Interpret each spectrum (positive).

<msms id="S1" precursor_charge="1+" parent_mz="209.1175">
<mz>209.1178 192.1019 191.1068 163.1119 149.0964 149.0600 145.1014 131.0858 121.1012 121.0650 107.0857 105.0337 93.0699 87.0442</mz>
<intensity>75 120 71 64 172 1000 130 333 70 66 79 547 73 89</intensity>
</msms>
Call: The ion is C12H17O3+. (p = 0.99). Retention 0.9 min.
Fragment ions: m/z 87.0442 C4H7O2+; m/z 93.0699 C7H9+; m/z 105.0337 C7H5O+; m/z 107.0857 C8H11+; m/z 121.0650 C8H9O+ loss of C4H8O2; m/z 121.1012 C9H13+ loss of C3H4O3; m/z 131.0858 C10H11+ loss of C2H6O3; m/z 145.1014 C11H13+ loss of CH2O2 + H2O; m/z 149.0600 C9H9O2+ loss of C3H8O; m/z 149.0964 C10H13O+ loss of C2H4O2; m/z 163.1119 C11H15O+ loss of CH2O2; m/z 191.1068 C12H15O2+ loss of H2O; m/z 209.1178 C12H17O3+ precursor

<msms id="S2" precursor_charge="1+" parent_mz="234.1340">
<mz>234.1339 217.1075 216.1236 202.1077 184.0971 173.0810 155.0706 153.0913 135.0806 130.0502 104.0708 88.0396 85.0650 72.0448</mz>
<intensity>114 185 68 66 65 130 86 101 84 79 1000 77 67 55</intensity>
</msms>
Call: C10H20NO5+; most likely C10H19NO5 as [M+H]+. No structure assigned. Likely class: Carboxylic acids and derivatives. (p = 0.98). Retention 1.7 min.
Fragment ions: m/z 72.0448 C3H6NO+; m/z 85.0650 C5H9O+; m/z 88.0396 C3H6NO2+; m/z 104.0708 C4H10NO2+; m/z 130.0502 C5H8NO3+; m/z 135.0806 C9H11O+ loss of CH9NO4; m/z 153.0913 C9H13O2+ loss of CH7NO3; m/z 155.0706 C8H11O3+ loss of C2H9NO2; m/z 173.0810 C8H13O4+ loss of C2H7NO; m/z 184.0971 C9H14NO3+ loss of CH6O2; m/z 202.1077 C9H16NO4+ loss of CH4O; m/z 216.1236 C10H18NO4+ loss of H2O; m/z 217.1075 C10H17O5+ loss of NH3; m/z 234.1339 C10H20NO5+ precursor
Ranked candidates for C10H19NO5 [M+H]+: Methyl pantothenate, COC(=O)CCNC(=O)C(O)C(C)(C)CO (49%); something else (51%)

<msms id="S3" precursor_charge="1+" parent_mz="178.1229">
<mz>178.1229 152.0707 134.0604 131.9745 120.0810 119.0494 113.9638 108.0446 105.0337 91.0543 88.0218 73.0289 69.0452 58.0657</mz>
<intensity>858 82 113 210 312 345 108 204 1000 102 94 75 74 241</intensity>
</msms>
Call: The ion is C11H16NO+. (p = 1.00). Retention 1.5 min.
Fragment ions: m/z 58.0657 C3H8N+; m/z 91.0543 C7H7+ loss of C4H9NO; m/z 105.0337 C7H5O+ loss of C4H11N; m/z 108.0446 C6H6NO+ loss of C5H10; m/z 119.0494 C8H7O+ loss of C3H9N; m/z 120.0810 C8H10N+ loss of C3H6O; m/z 134.0604 C8H8NO+ loss of C3H8; m/z 178.1229 C11H16NO+ precursor
Ranked candidates: trimethyl(phenacyl)azanium, C[N+](C)(C)CC(=O)c1ccccc1 as [M]+ (30%); Rebemide, CCN(CC)C(=O)c1ccccc1 as [M+H]+ (12%); something else (58%)

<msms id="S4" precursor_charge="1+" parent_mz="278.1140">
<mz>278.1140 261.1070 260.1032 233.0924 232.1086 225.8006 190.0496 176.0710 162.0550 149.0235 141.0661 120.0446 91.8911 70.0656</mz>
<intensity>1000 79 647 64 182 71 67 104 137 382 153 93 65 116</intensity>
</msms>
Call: The ion is C13H16N3O4+. (p = 0.94). Retention 1.7 min.
Fragment ions: m/z 70.0656 C4H8N+; m/z 120.0446 C7H6NO+; m/z 141.0661 C6H9N2O2+; m/z 149.0235 C8H5O3+; m/z 162.0550 C9H8NO2+; m/z 176.0710 C10H10NO2+; m/z 190.0496 C10H8NO3+ loss of C3H8N2O; m/z 232.1086 C12H14N3O2+ loss of CH2O2; m/z 233.0924 C12H13N2O3+ loss of CH3NO; m/z 260.1032 C13H14N3O3+ loss of H2O; m/z 278.1140 C13H16N3O4+ precursor

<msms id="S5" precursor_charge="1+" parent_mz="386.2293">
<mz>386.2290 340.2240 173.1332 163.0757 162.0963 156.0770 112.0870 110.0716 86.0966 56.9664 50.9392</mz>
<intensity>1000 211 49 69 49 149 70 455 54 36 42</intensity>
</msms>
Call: Tentative composition C18H32N3O6+. Likely class: Carboxylic acids and derivatives. (p = 0.62). Retention 1.8 min.
Fragment ions: m/z 86.0966 C5H12N+; m/z 110.0716 C5H8N3+; m/z 112.0870 C5H10N3+; m/z 156.0770 C6H10N3O2+; m/z 163.0757 C10H11O2+; m/z 173.1332 C13H17+; m/z 340.2240 C17H30N3O4+ loss of CH2O2; m/z 386.2290 C18H32N3O6+ precursor

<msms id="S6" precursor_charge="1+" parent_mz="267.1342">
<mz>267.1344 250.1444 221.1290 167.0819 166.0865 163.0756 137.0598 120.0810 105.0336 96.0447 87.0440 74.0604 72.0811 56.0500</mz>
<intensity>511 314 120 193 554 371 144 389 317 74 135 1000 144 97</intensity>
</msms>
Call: Formula C13H18N2O4, ion [M+H]+. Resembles H-Thr-Phe-OH (CC(O)C(N)C(=O)NC(Cc1ccccc1)C(=O)O) but not peak for peak; possibly an isomer. (Organic acids and derivatives / Carboxylic acids and derivatives). Retention 1.0 min.
Fragment ions: m/z 56.0500 C3H6N+; m/z 72.0811 C4H10N+; m/z 74.0604 C3H8NO+; m/z 120.0810 C8H10N+; m/z 137.0598 C8H9O2+; m/z 166.0865 C9H12NO2+; m/z 221.1290 C12H17N2O2+ loss of CH2O2; m/z 267.1344 C13H19N2O4+ precursor

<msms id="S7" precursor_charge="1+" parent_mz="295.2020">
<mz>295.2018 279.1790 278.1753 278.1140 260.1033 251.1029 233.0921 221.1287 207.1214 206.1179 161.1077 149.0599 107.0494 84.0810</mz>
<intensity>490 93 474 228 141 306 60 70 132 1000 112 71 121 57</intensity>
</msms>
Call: The ion is C16H27N2O3+. (p = 0.99). Retention 1.8 min.
Fragment ions: m/z 84.0810 C5H10N+; m/z 107.0494 C7H7O+; m/z 149.0599 C9H9O2+; m/z 161.1077 C10H13N2+; m/z 206.1179 C12H16NO2+ loss of C4H11NO; m/z 221.1287 C12H17N2O2+ loss of C4H10O; m/z 278.1753 C16H24NO3+ loss of NH3; m/z 295.2018 C16H27N2O3+ precursor

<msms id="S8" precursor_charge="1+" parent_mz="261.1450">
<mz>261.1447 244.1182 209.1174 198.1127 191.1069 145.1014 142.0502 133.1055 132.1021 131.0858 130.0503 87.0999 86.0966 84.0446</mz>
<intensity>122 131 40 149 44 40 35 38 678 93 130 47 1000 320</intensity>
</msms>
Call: C11H20N2O5, seen as [M+H]+. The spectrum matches gamma-Glutamylleucine, CC(C)CC(N=C(O)CCC(N)C(=O)O)C(=O)O (MSI level 2). Stereochemistry is not determined. (Carboxylic acids and derivatives). Retention 1.1 min.
Fragment ions: m/z 84.0446 C4H6NO+; m/z 86.0966 C5H12N+; m/z 130.0503 C5H8NO3+; m/z 132.1021 C6H14NO2+; m/z 142.0502 C6H8NO3+; m/z 198.1127 C10H16NO3+ loss of CH5NO2; m/z 244.1182 C11H18NO5+ loss of NH3; m/z 261.1447 C11H21N2O5+ precursor

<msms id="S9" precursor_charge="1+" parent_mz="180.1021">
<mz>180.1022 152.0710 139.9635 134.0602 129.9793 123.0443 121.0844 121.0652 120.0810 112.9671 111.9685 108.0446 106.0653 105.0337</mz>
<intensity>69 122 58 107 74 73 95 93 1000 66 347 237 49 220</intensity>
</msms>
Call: [M+H]+ of C10H13NO2: Methyl l-phenylalaninate, COC(=O)C(N)Cc1ccccc1. Likely class: Carboxylic acids and derivatives. (p = 0.91). Retention 1.5 min.
Fragment ions: m/z 105.0337 C7H5O+ loss of C3H9NO; m/z 106.0653 C7H8N+ loss of C3H6O2; m/z 108.0446 C6H6NO+ loss of C4H8O; m/z 120.0810 C8H10N+ phenylalanine immonium; m/z 121.0652 C8H9O+ loss of C2H5NO; m/z 123.0443 C7H7O2+ loss of C3H7N; m/z 134.0602 C8H8NO+ loss of C2H6O; m/z 152.0710 C8H10NO2+ loss of C2H4; m/z 180.1022 C10H14NO2+ precursor
Ranked candidates for C10H13NO2 [M+H]+: Methyl l-phenylalaninate, COC(=O)C(N)Cc1ccccc1 (91%); something else (9%)

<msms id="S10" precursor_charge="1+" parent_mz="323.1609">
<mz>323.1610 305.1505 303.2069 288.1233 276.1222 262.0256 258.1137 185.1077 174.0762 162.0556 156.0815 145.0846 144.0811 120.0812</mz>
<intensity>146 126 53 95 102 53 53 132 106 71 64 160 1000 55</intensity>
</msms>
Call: C16H23N2O5+; most likely C16H22N2O5 as [M+H]+. No structure assigned. (p = 0.95). Retention 1.4 min.
Fragment ions: m/z 120.0812 C8H10N+; m/z 144.0811 C10H10N+; m/z 156.0815 C11H10N+; m/z 162.0556 C9H8NO2+; m/z 174.0762 C7H12NO4+; m/z 185.1077 C12H13N2+; m/z 258.1137 C15H16NO3+ loss of CH7NO2; m/z 288.1233 C16H18NO4+ loss of H2O + NH3; m/z 305.1505 C16H21N2O4+ loss of H2O; m/z 323.1610 C16H23N2O5+ precursor
Ranked candidates for C16H22N2O5 [M+H]+: OCC1OC(O)C(NCCc2c[nH]c3ccccc23)C(O)C1O (in silico) (7%); NCCc1cn(C2OC(CO)C(O)C(O)C2O)c2ccccc12 (6%); OCC1OC(NCCc2c[nH]c3ccccc23)C(O)C(O)C1O (in silico) (3%); something else (84%)

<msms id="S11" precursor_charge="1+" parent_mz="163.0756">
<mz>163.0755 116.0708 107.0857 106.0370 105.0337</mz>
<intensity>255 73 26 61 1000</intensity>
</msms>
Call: The ion is C10H11O2+. May be an in-source fragment. (p = 1.00). Retention 2.0 min.
Fragment ions: m/z 105.0337 C7H5O+ loss of C3H6O; m/z 163.0755 C10H11O2+ precursor

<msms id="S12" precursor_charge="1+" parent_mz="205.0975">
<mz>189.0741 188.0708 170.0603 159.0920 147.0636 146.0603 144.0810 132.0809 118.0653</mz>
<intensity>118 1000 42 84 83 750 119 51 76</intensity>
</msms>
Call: Level 2: Tryptophan | C11H12N2O2 | [M+H]+ | NC(Cc1c[nH]c2ccccc12)C(=O)O Alternative with the same formula: O=C(O)CNCc1c[nH]c2ccccc12. (Organoheterocyclic compounds > Indoles and derivatives). Retention 1.0 min.
Fragment ions: m/z 118.0653 C8H8N+ loss of C3H5NO2; m/z 132.0809 C9H10N+ loss of C2H3NO2; m/z 144.0810 C10H10N+ loss of CH3NO2; m/z 146.0603 C9H8NO+ loss of C2H5NO; m/z 159.0920 C10H11N2+ loss of CH2O2; m/z 170.0603 C11H8NO+ loss of H2O + NH3; m/z 188.0708 C11H10NO2+ loss of NH3

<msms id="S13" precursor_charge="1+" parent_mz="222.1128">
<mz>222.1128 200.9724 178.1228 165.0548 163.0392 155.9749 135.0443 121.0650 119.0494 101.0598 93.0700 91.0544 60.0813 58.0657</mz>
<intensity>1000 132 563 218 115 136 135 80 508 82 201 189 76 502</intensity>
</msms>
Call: The ion is C12H16NO3+. (p = 1.00). Retention 1.4 min.
Fragment ions: m/z 58.0657 C3H8N+; m/z 60.0813 C3H10N+; m/z 91.0544 C7H7+; m/z 93.0700 C7H9+; m/z 101.0598 C5H9O2+; m/z 119.0494 C8H7O+; m/z 121.0650 C8H9O+; m/z 135.0443 C8H7O2+ loss of C4H9NO; m/z 163.0392 C9H7O3+ loss of C3H9N; m/z 165.0548 C9H9O3+ loss of C3H7N; m/z 178.1228 C11H16NO+ loss of CO2; m/z 222.1128 C12H16NO3+ precursor

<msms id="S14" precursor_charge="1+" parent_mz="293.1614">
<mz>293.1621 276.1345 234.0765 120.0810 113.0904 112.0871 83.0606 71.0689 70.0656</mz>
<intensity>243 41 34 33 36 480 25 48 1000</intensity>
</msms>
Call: Tentative composition C14H21N4O3+. (p = 0.58). Retention 0.9 min.
Fragment ions: m/z 70.0656 C4H8N+; m/z 112.0871 C5H10N3+; m/z 276.1345 C14H18N3O3+ loss of NH3; m/z 293.1621 C14H21N4O3+ precursor

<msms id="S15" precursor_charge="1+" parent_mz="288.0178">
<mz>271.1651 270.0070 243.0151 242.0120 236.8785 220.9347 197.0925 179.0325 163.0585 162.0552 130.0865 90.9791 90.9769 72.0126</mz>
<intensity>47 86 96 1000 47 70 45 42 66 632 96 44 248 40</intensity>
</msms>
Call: C10H10NO7S+; most likely C10H9NO7S as [M+H]+. No structure assigned. (p = 0.95). Retention 1.2 min.
Fragment ions: m/z 162.0552 C9H8NO2+; m/z 242.0120 C9H8NO5S+ loss of CH2O2; m/z 270.0070 C10H8NO6S+ loss of H2O
Ranked candidates for C10H9NO7S [M+H]+: O=C(O)CC1C(=O)Nc2ccc(OS(=O)(=O)O)cc21 (in silico) (11%); something else (89%)

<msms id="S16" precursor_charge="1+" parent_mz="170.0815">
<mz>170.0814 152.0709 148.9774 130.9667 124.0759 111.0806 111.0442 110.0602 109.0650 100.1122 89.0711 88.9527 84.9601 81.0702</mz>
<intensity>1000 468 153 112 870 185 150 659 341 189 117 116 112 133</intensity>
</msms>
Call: The ion is C8H12NO3+. (p = 0.99). Retention 0.8 min.
Fragment ions: m/z 81.0702 C6H9+ loss of C2H3NO3; m/z 109.0650 C7H9O+ loss of CH3NO2; m/z 110.0602 C6H8NO+ loss of C2H4O2; m/z 111.0442 C6H7O2+ loss of C2H5NO; m/z 111.0806 C7H11O+ loss of CHNO2; m/z 124.0759 C7H10NO+ loss of CH2O2; m/z 152.0709 C8H10NO2+ loss of H2O; m/z 170.0814 C8H12NO3+ precursor

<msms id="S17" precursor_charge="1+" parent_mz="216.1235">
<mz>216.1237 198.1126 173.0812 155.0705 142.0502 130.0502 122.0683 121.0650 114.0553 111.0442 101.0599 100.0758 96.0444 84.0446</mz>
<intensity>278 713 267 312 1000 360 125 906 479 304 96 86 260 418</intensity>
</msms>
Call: C10H18NO4+; most likely C10H17NO4 as [M+H]+. No structure assigned. (p = 0.95). Retention 0.9 min.
Fragment ions: m/z 84.0446 C4H6NO+; m/z 96.0444 C5H6NO+; m/z 100.0758 C5H10NO+; m/z 101.0599 C5H9O2+; m/z 111.0442 C6H7O2+; m/z 114.0553 C5H8NO2+; m/z 121.0650 C8H9O+ loss of C2H9NO3; m/z 130.0502 C5H8NO3+ loss of C5H10O; m/z 142.0502 C6H8NO3+ loss of C4H10O; m/z 155.0705 C8H11O3+ loss of C2H7NO; m/z 173.0812 C8H13O4+ loss of C2H5N; m/z 198.1126 C10H16NO3+ loss of H2O; m/z 216.1237 C10H18NO4+ precursor
Ranked candidates for C10H17NO4 [M+H]+: CC(C)(O)CCN1C(=O)CCC1C(=O)O (42%); something else (58%)

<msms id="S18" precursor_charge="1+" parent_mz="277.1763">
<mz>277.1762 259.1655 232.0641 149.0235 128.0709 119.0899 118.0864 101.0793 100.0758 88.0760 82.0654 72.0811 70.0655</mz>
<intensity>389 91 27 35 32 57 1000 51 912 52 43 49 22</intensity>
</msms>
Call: C12H25N2O5+; most likely C12H24N2O5 as [M+H]+. No structure assigned. Likely class: Carboxylic acids and derivatives. (p = 0.99). Retention 0.8 min.
Fragment ions: m/z 72.0811 C4H10N+; m/z 82.0654 C5H8N+; m/z 88.0760 C4H10NO+; m/z 100.0758 C5H10NO+; m/z 118.0864 C5H12NO2+; m/z 259.1655 C12H23N2O4+ loss of H2O; m/z 277.1762 C12H25N2O5+ precursor

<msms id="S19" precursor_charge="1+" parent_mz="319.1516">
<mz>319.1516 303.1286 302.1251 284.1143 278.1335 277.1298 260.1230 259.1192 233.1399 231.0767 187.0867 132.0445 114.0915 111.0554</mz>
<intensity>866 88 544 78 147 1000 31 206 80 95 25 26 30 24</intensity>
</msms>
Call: Tentative composition C14H19N6O3+. (p = 0.77). Retention 1.9 min.
Fragment ions: m/z 231.0767 C12H11N2O3+ loss of C2H8N4; m/z 233.1399 C12H17N4O+ loss of C2H2N2O2; m/z 259.1192 C13H15N4O2+ loss of CH4N2O; m/z 277.1298 C13H17N4O3+ loss of CH2N2; m/z 284.1143 C14H14N5O2+ loss of H2O + NH3; m/z 302.1251 C14H16N5O3+ loss of NH3; m/z 319.1516 C14H19N6O3+ precursor

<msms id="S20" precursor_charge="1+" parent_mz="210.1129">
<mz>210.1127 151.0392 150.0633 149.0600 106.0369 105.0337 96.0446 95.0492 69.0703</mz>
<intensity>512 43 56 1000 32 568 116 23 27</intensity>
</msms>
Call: The ion is C11H16NO3+. Likely class: Benzene and substituted derivatives. (p = 1.00). Retention 1.5 min.
Fragment ions: m/z 96.0446 C5H6NO+; m/z 105.0337 C7H5O+; m/z 149.0600 C9H9O2+ loss of C2H7NO; m/z 151.0392 C8H7O3+ loss of C3H9N; m/z 210.1127 C11H16NO3+ precursor
Ranked candidates for C11H15NO3 [M+H]+: N,N-bis(2-hydroxyethyl)benzamide, O=C(c1ccccc1)N(CCO)CCO (23%); something else (77%)

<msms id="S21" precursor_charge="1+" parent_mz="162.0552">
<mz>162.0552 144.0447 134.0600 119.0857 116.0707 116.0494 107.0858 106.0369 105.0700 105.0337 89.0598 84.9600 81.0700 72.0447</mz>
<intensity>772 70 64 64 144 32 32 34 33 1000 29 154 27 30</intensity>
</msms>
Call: The ion is C9H8NO2+. (p = 1.00). Retention 2.0 min.
Fragment ions: m/z 105.0337 C7H5O+ loss of C2H3NO; m/z 134.0600 C8H8NO+ loss of CO; m/z 144.0447 C9H6NO+ loss of H2O; m/z 162.0552 C9H8NO2+ precursor

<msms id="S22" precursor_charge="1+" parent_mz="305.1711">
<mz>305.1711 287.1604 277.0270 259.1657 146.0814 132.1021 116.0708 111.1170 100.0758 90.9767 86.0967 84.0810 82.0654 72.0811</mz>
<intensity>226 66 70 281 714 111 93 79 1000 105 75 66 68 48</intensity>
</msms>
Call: C13H25N2O6+; most likely C13H24N2O6 as [M+H]+. No structure assigned. Likely class: Carboxylic acids and derivatives. (p = 0.97). Retention 1.0 min.
Fragment ions: m/z 72.0811 C4H10N+; m/z 82.0654 C5H8N+; m/z 84.0810 C5H10N+; m/z 86.0967 C5H12N+; m/z 100.0758 C5H10NO+; m/z 111.1170 C8H15+; m/z 116.0708 C5H10NO2+; m/z 132.1021 C6H14NO2+; m/z 146.0814 C6H12NO3+; m/z 259.1657 C12H23N2O4+ loss of CH2O2; m/z 287.1604 C13H23N2O5+ loss of H2O; m/z 305.1711 C13H25N2O6+ precursor

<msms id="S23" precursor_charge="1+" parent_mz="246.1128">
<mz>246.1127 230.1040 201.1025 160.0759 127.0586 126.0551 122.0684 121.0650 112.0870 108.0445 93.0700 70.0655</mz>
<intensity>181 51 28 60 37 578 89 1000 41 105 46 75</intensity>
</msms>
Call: Tentative composition C14H16NO3+. (p = 0.83). Retention 0.8 min.
Fragment ions: m/z 70.0655 C4H8N+; m/z 93.0700 C7H9+; m/z 108.0445 C6H6NO+; m/z 121.0650 C8H9O+; m/z 126.0551 C6H8NO2+; m/z 160.0759 C10H10NO+ loss of C4H6O2; m/z 246.1127 C14H16NO3+ precursor

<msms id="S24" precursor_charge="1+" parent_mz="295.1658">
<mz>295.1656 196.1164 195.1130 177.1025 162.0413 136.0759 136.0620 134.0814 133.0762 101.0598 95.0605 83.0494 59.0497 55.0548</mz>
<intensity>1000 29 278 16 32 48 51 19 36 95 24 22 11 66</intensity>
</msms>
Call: The ion is C15H23N2O4+. (p = 1.00). Retention 2.0 min.
Fragment ions: m/z 55.0548 C4H7+; m/z 83.0494 C5H7O+; m/z 95.0605 C5H7N2+; m/z 101.0598 C5H9O2+; m/z 133.0762 C8H9N2+; m/z 134.0814 C5H12NO3+; m/z 136.0759 C8H10NO+; m/z 177.1025 C10H13N2O+; m/z 195.1130 C10H15N2O2+; m/z 295.1656 C15H23N2O4+ precursor

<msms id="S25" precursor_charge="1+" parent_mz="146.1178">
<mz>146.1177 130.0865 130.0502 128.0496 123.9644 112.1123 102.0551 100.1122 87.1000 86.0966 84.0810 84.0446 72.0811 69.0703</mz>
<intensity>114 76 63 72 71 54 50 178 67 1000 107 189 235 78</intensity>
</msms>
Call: The ion is C7H16NO2+. Likely class: Carboxylic acids and derivatives. (p = 1.00). Retention 0.7 min.
Fragment ions: m/z 69.0703 C5H9+ loss of C2H7NO2; m/z 72.0811 C4H10N+ loss of C3H6O2; m/z 84.0446 C4H6NO+ loss of C3H10O; m/z 84.0810 C5H10N+ loss of C2H6O2; m/z 86.0966 C5H12N+ loss of C2H4O2; m/z 100.1122 C6H14N+ loss of CH2O2; m/z 102.0551 C4H8NO2+ loss of C3H8; m/z 130.0865 C6H12NO2+ loss of CH4; m/z 146.1177 C7H16NO2+ precursor

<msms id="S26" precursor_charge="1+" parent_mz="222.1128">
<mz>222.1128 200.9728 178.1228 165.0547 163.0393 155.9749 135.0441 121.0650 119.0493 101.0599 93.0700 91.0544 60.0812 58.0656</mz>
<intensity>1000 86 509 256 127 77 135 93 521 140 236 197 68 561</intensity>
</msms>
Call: The ion is C12H16NO3+. (p = 1.00). Retention 0.8 min.
Fragment ions: m/z 58.0656 C3H8N+; m/z 60.0812 C3H10N+; m/z 91.0544 C7H7+; m/z 93.0700 C7H9+; m/z 101.0599 C5H9O2+; m/z 119.0493 C8H7O+; m/z 121.0650 C8H9O+; m/z 135.0441 C8H7O2+ loss of C4H9NO; m/z 163.0393 C9H7O3+ loss of C3H9N; m/z 165.0547 C9H9O3+ loss of C3H7N; m/z 178.1228 C11H16NO+ loss of CO2; m/z 222.1128 C12H16NO3+ precursor

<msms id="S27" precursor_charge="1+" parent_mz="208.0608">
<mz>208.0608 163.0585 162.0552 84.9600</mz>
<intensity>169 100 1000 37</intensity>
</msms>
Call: C10H10NO4+; most likely C10H9NO4 as [M+H]+. No structure assigned. (p = 0.92). Retention 1.7 min.
Fragment ions: m/z 162.0552 C9H8NO2+ loss of CH2O2; m/z 208.0608 C10H10NO4+ precursor

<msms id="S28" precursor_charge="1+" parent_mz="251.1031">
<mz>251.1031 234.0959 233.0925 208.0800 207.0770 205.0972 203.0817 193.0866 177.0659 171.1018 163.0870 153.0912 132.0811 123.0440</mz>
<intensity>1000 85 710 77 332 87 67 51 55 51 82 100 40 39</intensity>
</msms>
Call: The ion is C12H15N2O4+. (p = 0.96). Retention 1.7 min.
Fragment ions: m/z 123.0440 C7H7O2+; m/z 132.0811 C9H10N+; m/z 153.0912 C9H13O2+ loss of C3H2N2O2; m/z 163.0870 C9H11N2O+ loss of C3H4O3; m/z 177.0659 C9H9N2O2+ loss of C3H6O2; m/z 193.0866 C11H13O3+ loss of CH2N2O; m/z 203.0817 C11H11N2O2+ loss of CH4O2; m/z 205.0972 C11H13N2O2+ loss of CH2O2; m/z 207.0770 C10H11N2O3+ loss of C2H4O; m/z 233.0925 C12H13N2O3+ loss of H2O; m/z 251.1031 C12H15N2O4+ precursor

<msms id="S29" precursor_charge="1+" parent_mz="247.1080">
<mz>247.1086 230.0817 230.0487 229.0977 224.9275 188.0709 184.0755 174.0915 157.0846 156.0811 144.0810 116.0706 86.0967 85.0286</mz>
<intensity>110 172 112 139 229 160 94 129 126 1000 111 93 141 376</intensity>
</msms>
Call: C13H15N2O3+; most likely C13H14N2O3 as [M+H]+. No structure assigned. (p = 0.94). Retention 1.7 min.
Fragment ions: m/z 85.0286 C4H5O2+; m/z 116.0706 C5H10NO2+; m/z 144.0810 C10H10N+; m/z 156.0811 C11H10N+ loss of C2H5NO3; m/z 174.0915 C11H12NO+ loss of C2H3NO2; m/z 184.0755 C12H10NO+ loss of CH5NO2; m/z 188.0709 C11H10NO2+ loss of C2H5NO; m/z 229.0977 C13H13N2O2+ loss of H2O; m/z 230.0817 C13H12NO3+ loss of NH3; m/z 247.1086 C13H15N2O3+ precursor
Ranked candidates for C13H14N2O3 [M+H]+: O=C(O)C1Cc2c([nH]c3ccccc23)C(CO)N1 (21%); something else (79%)

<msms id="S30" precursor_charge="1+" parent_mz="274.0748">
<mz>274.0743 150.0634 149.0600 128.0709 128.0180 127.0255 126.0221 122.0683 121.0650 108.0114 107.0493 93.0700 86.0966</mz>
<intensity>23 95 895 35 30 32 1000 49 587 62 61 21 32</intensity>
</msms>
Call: C11H16NO5S+; most likely C11H15NO5S as [M+H]+. No structure assigned. (p = 1.00). Retention 1.0 min.
Fragment ions: m/z 107.0493 C7H7O+; m/z 108.0114 C2H6NO2S+; m/z 121.0650 C8H9O+; m/z 126.0221 C2H8NO3S+; m/z 149.0600 C9H9O2+; m/z 274.0743 C11H16NO5S+ precursor
Ranked candidates for C11H15NO5S [M+H]+: O=C(CCc1cccc(O)c1)NCCS(=O)(=O)O (in silico) (19%); something else (81%)

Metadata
Sample origin: Mus musculus
Acquired on: Q Exactive
Method: C18 positive mode DDA Q Exactive
Material: feces
Study: Maternal Infant Mouse Antibiotics
